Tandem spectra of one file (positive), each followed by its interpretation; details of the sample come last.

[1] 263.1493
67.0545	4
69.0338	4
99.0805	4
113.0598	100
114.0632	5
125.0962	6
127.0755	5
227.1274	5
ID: C12H23O6+; most likely C12H22O6 as [M+H]+. No structure assigned. Elutes at 3.0 min.
Assigned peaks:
  227.1274 = C12H19O4+
  127.0755 = C7H11O2+
  125.0962 = C8H13O+
  113.0598 = C6H9O2+
  99.0805 = C6H11O+
  69.0338 = C4H5O+
  67.0545 = C5H7+

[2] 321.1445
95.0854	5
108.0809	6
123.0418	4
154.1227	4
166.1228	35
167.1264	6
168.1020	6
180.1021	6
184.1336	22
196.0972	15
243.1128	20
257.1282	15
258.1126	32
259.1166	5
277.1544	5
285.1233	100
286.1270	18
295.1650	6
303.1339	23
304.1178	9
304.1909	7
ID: C16H21N2O5+; most likely C16H20N2O5 as [M+H]+. No structure assigned. Elutes at 3.0 min.
Assigned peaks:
  304.1178 = C16H18NO5+
  303.1339 = C16H19N2O4+
  285.1233 = C16H17N2O3+
  277.1544 = C15H21N2O3+
  258.1126 = C15H16NO3+
  257.1282 = C15H17N2O2+
  243.1128 = C14H15N2O2+
  196.0972 = C10H14NO3+
  184.1336 = C10H18NO2+
  180.1021 = C10H14NO2+
  168.1020 = C9H14NO2+
  166.1228 = C10H16NO+
  154.1227 = C9H16NO+
  108.0809 = C7H10N+
  95.0854 = C7H11+

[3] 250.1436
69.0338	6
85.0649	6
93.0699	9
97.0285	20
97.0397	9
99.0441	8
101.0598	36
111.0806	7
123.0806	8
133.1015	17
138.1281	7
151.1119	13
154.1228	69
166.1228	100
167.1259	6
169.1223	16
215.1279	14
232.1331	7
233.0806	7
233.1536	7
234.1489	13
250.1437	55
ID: Composition C14H20NO3+; not identified further. Elutes at 3.0 min.
Assigned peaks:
  250.1437 = C14H20NO3+ precursor
  232.1331 = C14H18NO2+
  169.1223 = C10H17O2+
  166.1228 = C10H16NO+
  154.1228 = C9H16NO+
  151.1119 = C10H15O+
  138.1281 = C9H16N+
  133.1015 = C10H13+
  123.0806 = C8H11O+
  111.0806 = C7H11O+
  101.0598 = C5H9O2+
  99.0441 = C5H7O2+
  97.0285 = C5H5O2+
  93.0699 = C7H9+
  85.0649 = C5H9O+
  69.0338 = C4H5O+

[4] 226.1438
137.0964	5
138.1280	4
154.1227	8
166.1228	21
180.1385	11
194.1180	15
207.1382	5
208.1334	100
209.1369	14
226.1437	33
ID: C12H20NO3+; most likely C12H19NO3 as [M+H]+. No structure assigned. Elutes at 3.1 min.
Assigned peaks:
  226.1437 = C12H20NO3+ precursor
  208.1334 = C12H18NO2+
  194.1180 = C11H16NO2+
  180.1385 = C11H18NO+
  166.1228 = C10H16NO+
  154.1227 = C9H16NO+
  138.1280 = C9H16N+
  137.0964 = C9H13O+

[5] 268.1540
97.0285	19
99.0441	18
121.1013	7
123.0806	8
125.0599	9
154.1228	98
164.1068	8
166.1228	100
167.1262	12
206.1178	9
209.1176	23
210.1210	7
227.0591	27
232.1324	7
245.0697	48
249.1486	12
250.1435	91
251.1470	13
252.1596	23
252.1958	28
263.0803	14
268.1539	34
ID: Ion formula probably C14H22NO4+. This ion alone may not settle the call. Elutes at 3.1 min.
Assigned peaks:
  268.1539 = C14H22NO4+ precursor
  250.1435 = C14H20NO3+
  209.1176 = C12H17O3+
  206.1178 = C12H16NO2+
  166.1228 = C10H16NO+
  164.1068 = C10H14NO+
  154.1228 = C9H16NO+
  125.0599 = C7H9O2+
  123.0806 = C8H11O+
  121.1013 = C9H13+
  99.0441 = C5H7O2+
  97.0285 = C5H5O2+

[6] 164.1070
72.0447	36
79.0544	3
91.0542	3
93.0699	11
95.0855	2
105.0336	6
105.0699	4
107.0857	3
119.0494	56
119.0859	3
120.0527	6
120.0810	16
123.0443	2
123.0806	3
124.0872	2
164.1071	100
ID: C10H14NO+; most likely C10H13NO as [M+H]+. No structure assigned. Elutes at 3.2 min.
Assigned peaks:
  164.1071 = C10H14NO+ precursor
  123.0806 = C8H11O+
  120.0810 = C8H10N+
  119.0859 = C9H11+
  119.0494 = C8H7O+
  107.0857 = C8H11+
  105.0699 = C8H9+
  105.0336 = C7H5O+
  95.0855 = C7H11+
  93.0699 = C7H9+
  91.0542 = C7H7+
  79.0544 = C6H7+
  72.0447 = C3H6NO+

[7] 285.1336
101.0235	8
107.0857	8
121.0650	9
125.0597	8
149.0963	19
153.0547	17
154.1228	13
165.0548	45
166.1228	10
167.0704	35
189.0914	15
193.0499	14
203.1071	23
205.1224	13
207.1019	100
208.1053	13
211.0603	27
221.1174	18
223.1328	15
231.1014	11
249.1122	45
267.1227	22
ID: C14H21O6+; most likely C14H20O6 as [M+H]+. No structure assigned. Elutes at 3.3 min.
Assigned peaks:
  267.1227 = C14H19O5+
  249.1122 = C14H17O4+
  231.1014 = C14H15O3+
  223.1328 = C13H19O3+
  221.1174 = C13H17O3+
  211.0603 = C10H11O5+
  207.1019 = C12H15O3+
  205.1224 = C13H17O2+
  203.1071 = C13H15O2+
  189.0914 = C12H13O2+
  167.0704 = C9H11O3+
  165.0548 = C9H9O3+
  153.0547 = C8H9O3+
  149.0963 = C10H13O+
  125.0597 = C7H9O2+
  121.0650 = C8H9O+
  107.0857 = C8H11+
  101.0235 = C4H5O3+
Structure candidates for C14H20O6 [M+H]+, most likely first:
  Cc1c(CCCC(C)O)oc(CCC(=O)O)c1C(=O)O, p=0.21
  other, p=0.79

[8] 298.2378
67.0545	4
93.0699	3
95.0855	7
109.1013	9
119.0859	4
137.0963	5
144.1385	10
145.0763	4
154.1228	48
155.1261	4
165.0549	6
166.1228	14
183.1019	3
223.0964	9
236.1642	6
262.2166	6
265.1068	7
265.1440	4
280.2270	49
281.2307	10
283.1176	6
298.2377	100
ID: C17H32NO3+; most likely C17H31NO3 as [M+H]+. No structure assigned. Elutes at 3.4 min.
Assigned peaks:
  298.2377 = C17H32NO3+ precursor
  280.2270 = C17H30NO2+
  262.2166 = C17H28NO+
  236.1642 = C14H22NO2+
  183.1019 = C10H15O3+
  166.1228 = C10H16NO+
  154.1228 = C9H16NO+
  144.1385 = C8H18NO+
  137.0963 = C9H13O+
  119.0859 = C9H11+
  109.1013 = C8H13+
  95.0855 = C7H11+
  93.0699 = C7H9+
  67.0545 = C5H7+

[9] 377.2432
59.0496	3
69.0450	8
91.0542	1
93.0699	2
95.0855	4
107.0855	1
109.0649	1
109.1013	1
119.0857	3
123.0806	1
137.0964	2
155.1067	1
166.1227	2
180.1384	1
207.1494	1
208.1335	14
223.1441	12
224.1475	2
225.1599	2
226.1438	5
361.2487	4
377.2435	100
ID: Composition C21H33N2O4+; not identified further. Elutes at 3.4 min.
Assigned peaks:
  377.2435 = C21H33N2O4+ precursor
  226.1438 = C12H20NO3+
  225.1599 = C12H21N2O2+
  223.1441 = C12H19N2O2+
  208.1335 = C12H18NO2+
  207.1494 = C12H19N2O+
  180.1384 = C11H18NO+
  166.1227 = C10H16NO+
  155.1067 = C9H15O2+
  137.0964 = C9H13O+
  123.0806 = C8H11O+
  119.0857 = C9H11+
  109.1013 = C8H13+
  109.0649 = C7H9O+
  107.0855 = C8H11+
  95.0855 = C7H11+
  93.0699 = C7H9+
  91.0542 = C7H7+
  69.0450 = C3H5N2+
  59.0496 = C3H7O+

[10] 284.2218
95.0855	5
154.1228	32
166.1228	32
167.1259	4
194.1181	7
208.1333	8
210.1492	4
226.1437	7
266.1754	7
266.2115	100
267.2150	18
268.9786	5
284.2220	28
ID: Composition C16H30NO3+; not identified further. Elutes at 3.4 min.
Assigned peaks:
  284.2220 = C16H30NO3+ precursor
  266.2115 = C16H28NO2+
  226.1437 = C12H20NO3+
  210.1492 = C12H20NO2+
  166.1228 = C10H16NO+
  154.1228 = C9H16NO+
  95.0855 = C7H11+

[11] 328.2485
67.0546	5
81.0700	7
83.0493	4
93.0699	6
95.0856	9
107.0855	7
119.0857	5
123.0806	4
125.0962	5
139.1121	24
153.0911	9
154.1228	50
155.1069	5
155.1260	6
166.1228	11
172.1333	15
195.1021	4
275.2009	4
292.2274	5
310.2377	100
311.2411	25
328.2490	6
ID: C18H34NO4+; most likely C18H33NO4 as [M+H]+. No structure assigned. Elutes at 3.4 min.
Assigned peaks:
  328.2490 = C18H34NO4+ precursor
  310.2377 = C18H32NO3+
  292.2274 = C18H30NO2+
  275.2009 = C18H27O2+
  172.1333 = C9H18NO2+
  166.1228 = C10H16NO+
  155.1069 = C9H15O2+
  154.1228 = C9H16NO+
  153.0911 = C9H13O2+
  139.1121 = C9H15O+
  125.0962 = C8H13O+
  123.0806 = C8H11O+
  119.0857 = C9H11+
  107.0855 = C8H11+
  95.0856 = C7H11+
  93.0699 = C7H9+
  83.0493 = C5H7O+
  81.0700 = C6H9+
  67.0546 = C5H7+

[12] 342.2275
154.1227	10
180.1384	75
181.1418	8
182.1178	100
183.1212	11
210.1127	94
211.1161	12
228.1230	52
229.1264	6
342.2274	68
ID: C18H32NO5+; most likely C18H31NO5 as [M+H]+. No structure assigned. Class: Carboxylic acids and derivatives. Elutes at 3.5 min.
Assigned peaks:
  342.2274 = C18H32NO5+ precursor
  228.1230 = C11H18NO4+
  210.1127 = C11H16NO3+
  182.1178 = C10H16NO2+
  180.1384 = C11H18NO+
  154.1227 = C9H16NO+

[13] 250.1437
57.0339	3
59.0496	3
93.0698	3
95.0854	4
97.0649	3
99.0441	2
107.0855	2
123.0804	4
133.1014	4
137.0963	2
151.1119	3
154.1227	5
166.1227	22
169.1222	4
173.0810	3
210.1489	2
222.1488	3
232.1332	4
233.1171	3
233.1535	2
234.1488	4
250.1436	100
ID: Composition C14H20NO3+; not identified further. Elutes at 3.5 min.
Assigned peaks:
  250.1436 = C14H20NO3+ precursor
  233.1171 = C14H17O3+
  232.1332 = C14H18NO2+
  222.1488 = C13H20NO2+
  169.1222 = C10H17O2+
  166.1227 = C10H16NO+
  154.1227 = C9H16NO+
  151.1119 = C10H15O+
  137.0963 = C9H13O+
  133.1014 = C10H13+
  123.0804 = C8H11O+
  107.0855 = C8H11+
  99.0441 = C5H7O2+
  97.0649 = C6H9O+
  95.0854 = C7H11+
  93.0698 = C7H9+
  59.0496 = C3H7O+
  57.0339 = C3H5O+

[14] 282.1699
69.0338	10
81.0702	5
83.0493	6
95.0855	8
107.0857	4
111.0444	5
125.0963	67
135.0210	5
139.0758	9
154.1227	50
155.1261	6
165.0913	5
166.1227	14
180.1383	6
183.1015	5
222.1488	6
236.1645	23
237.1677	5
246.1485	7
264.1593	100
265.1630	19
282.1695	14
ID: C15H24NO4+; most likely C15H23NO4 as [M+H]+. No structure assigned. Elutes at 3.5 min.
Assigned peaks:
  282.1695 = C15H24NO4+ precursor
  264.1593 = C15H22NO3+
  246.1485 = C15H20NO2+
  236.1645 = C14H22NO2+
  222.1488 = C13H20NO2+
  183.1015 = C10H15O3+
  180.1383 = C11H18NO+
  166.1227 = C10H16NO+
  165.0913 = C10H13O2+
  154.1227 = C9H16NO+
  139.0758 = C8H11O2+
  125.0963 = C8H13O+
  111.0444 = C6H7O2+
  107.0857 = C8H11+
  95.0855 = C7H11+
  83.0493 = C5H7O+
  81.0702 = C6H9+
  69.0338 = C4H5O+
Structure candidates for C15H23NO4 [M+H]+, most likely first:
  Cycloheximide, CC1CC(C)C(=O)C(C(O)CC2CC(=O)NC(=O)C2)C1, p=0.30
  Myxofacycline C, CC(C)CCCCC(=O)c1cc(CCCC(=O)O)no1, p=0.16
  CC1CC(C)C(=O)C(C(O)CC2CCC(=O)NC2=O)C1, p=0.15
  11-azaartemisinin, CC1CCC2C(C)C(O)=NC3OC4(C)CCC1C32OO4, p=0.07
  CC1CC(C)C(=O)C(C(O)CN2C(=O)CCCC2=O)C1, p=0.05
  other, p=0.27

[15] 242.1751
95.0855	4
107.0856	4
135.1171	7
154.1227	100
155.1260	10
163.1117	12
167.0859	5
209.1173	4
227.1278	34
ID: Composition C13H24NO3+; not identified further. Elutes at 3.6 min.
Assigned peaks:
  163.1117 = C11H15O+
  154.1227 = C9H16NO+
  135.1171 = C10H15+
  107.0856 = C8H11+
  95.0855 = C7H11+
Structure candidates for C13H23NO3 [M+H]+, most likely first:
  2-[1-[(butanoylamino)methyl]cyclohexyl]acetic acid, CCCC(=O)NCC1(CC(=O)O)CCCCC1, p=0.21
  other, p=0.79

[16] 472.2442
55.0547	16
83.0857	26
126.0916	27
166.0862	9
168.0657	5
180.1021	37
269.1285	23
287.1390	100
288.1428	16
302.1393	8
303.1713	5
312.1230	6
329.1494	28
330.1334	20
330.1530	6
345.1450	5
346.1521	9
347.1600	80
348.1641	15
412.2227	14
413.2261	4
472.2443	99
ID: C25H34N3O6+; most likely C25H33N3O6 as [M+H]+. No structure assigned. Class: Tetrapyrroles and derivatives. Elutes at 3.6 min.
Assigned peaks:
  472.2443 = C25H34N3O6+ precursor
  412.2227 = C23H30N3O4+
  347.1600 = C18H23N2O5+
  345.1450 = C18H21N2O5+
  330.1334 = C18H20NO5+
  329.1494 = C18H21N2O4+
  312.1230 = C18H18NO4+
  303.1713 = C17H23N2O3+
  302.1393 = C17H20NO4+
  287.1390 = C16H19N2O3+
  269.1285 = C16H17N2O2+
  180.1021 = C10H14NO2+
  168.0657 = C8H10NO3+
  166.0862 = C9H12NO2+
  126.0916 = C7H12NO+
  83.0857 = C6H11+
  55.0547 = C4H7+

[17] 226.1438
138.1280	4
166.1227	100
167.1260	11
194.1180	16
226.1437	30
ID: C12H20NO3+; most likely C12H19NO3 as [M+H]+. No structure assigned. Class: Carboxylic acids and derivatives. Elutes at 3.7 min.
Assigned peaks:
  226.1437 = C12H20NO3+ precursor
  194.1180 = C11H16NO2+
  166.1227 = C10H16NO+
  138.1280 = C9H16N+
Structure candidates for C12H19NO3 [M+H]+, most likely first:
  methyl 2-(3-oxo-2-azaspiro[4.5]decan-2-yl)acetate, COC(=O)CN1CC2(CCCCC2)CC1=O (in silico), p=0.20
  other, p=0.80

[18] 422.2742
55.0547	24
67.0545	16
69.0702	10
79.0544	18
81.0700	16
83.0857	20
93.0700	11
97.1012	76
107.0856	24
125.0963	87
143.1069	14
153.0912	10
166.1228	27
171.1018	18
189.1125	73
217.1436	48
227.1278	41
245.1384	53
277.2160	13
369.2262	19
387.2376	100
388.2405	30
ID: Composition C20H40NO8+; not identified further. Class: Fatty Acyls. Elutes at 3.9 min.
Assigned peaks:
  387.2376 = C20H35O7+
  277.2160 = C18H29O2+
  245.1384 = C12H21O5+
  227.1278 = C12H19O4+
  217.1436 = C11H21O4+
  189.1125 = C9H17O4+
  171.1018 = C9H15O3+
  166.1228 = C10H16NO+
  153.0912 = C9H13O2+
  143.1069 = C8H15O2+
  125.0963 = C8H13O+
  107.0856 = C8H11+
  97.1012 = C7H13+
  93.0700 = C7H9+
  83.0857 = C6H11+
  81.0700 = C6H9+
  79.0544 = C6H7+
  69.0702 = C5H9+
  67.0545 = C5H7+
  55.0547 = C4H7+

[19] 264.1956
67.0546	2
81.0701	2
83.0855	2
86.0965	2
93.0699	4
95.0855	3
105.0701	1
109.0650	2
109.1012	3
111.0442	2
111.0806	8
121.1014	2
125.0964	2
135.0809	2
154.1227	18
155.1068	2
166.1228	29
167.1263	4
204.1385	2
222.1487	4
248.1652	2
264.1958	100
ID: Composition C16H26NO2+; not identified further. Elutes at 3.9 min.
Assigned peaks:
  264.1958 = C16H26NO2+ precursor
  248.1652 = C15H22NO2+
  222.1487 = C13H20NO2+
  204.1385 = C13H18NO+
  166.1228 = C10H16NO+
  155.1068 = C9H15O2+
  154.1227 = C9H16NO+
  135.0809 = C9H11O+
  125.0964 = C8H13O+
  121.1014 = C9H13+
  111.0806 = C7H11O+
  111.0442 = C6H7O2+
  109.1012 = C8H13+
  109.0650 = C7H9O+
  105.0701 = C8H9+
  95.0855 = C7H11+
  93.0699 = C7H9+
  86.0965 = C5H12N+
  83.0855 = C6H11+
  81.0701 = C6H9+
  67.0546 = C5H7+

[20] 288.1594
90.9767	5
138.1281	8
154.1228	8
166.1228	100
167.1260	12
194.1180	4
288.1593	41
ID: C17H22NO3+; most likely C17H21NO3 as [M+H]+. No structure assigned. Elutes at 4.0 min.
Assigned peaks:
  288.1593 = C17H22NO3+ precursor
  194.1180 = C11H16NO2+
  166.1228 = C10H16NO+
  154.1228 = C9H16NO+
  138.1281 = C9H16N+

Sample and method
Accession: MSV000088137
